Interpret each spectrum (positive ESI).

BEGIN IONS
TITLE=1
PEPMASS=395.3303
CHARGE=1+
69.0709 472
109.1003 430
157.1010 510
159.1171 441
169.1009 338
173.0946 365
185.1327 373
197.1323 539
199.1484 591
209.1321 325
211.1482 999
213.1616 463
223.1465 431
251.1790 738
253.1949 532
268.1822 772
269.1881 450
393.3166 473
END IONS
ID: Composition C28H43O+; not identified further. (p = 0.95). Retention time: 6.6 min.
Candidates, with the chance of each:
- Cerevisterol, CC(C)C(C)C=CC(C)C1CCC2C3=CC(O)C4(O)CC(O)CCC4(C)C3CCC21C as [M+H-2H2O]+: 8%
- CC(C)C(C)C=CC(C)C1CCC2C3=CC=C4CC(O)C=CC4(C)C3CCC21C as [M+H]+: 8%
- CC(C)C(C)C=CC(C)C1CCC2C3=C(CCC21C)C1(C)CCC(O)CC1C(O)C3O as [M+H-2H2O]+: 4%
- not listed: 80%

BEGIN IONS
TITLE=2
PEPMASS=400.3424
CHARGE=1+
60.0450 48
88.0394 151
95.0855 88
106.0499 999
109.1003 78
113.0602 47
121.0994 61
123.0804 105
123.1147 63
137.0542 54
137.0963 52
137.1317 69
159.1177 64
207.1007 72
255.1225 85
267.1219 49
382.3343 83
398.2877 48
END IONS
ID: Composition C23H46NO4+; not identified further. Class: Carboxylic acids and derivatives. (p = 1.00). Retention time: 6.3 min.

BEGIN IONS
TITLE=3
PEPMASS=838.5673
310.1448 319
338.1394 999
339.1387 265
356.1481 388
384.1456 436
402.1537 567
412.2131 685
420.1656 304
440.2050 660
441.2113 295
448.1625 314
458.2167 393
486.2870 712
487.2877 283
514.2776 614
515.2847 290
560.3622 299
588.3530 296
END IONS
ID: No annotation. Retention time: 7.0 min.

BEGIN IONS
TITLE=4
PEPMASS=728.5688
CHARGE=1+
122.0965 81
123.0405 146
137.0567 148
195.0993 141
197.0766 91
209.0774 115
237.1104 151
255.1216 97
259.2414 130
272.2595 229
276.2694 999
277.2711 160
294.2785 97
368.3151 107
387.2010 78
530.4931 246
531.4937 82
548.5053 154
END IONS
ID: Ion C41H78NO9+, likely [M+H]+ of C41H77NO9; structure open. Class: Sphingolipids. (p = 0.91). Retention time: 7.2 min.

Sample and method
Sample origin: Pyrenochaetopsis leptospora
MS platform: impact HD
Preparation in this study: Fungi grown on Cheerios-based solid medium, extracted, and analysed by LC-MS/MS on a Bruker impact HD QTOF.
Medium: Cheerios-based medium
Material: fungal culture extract
Title: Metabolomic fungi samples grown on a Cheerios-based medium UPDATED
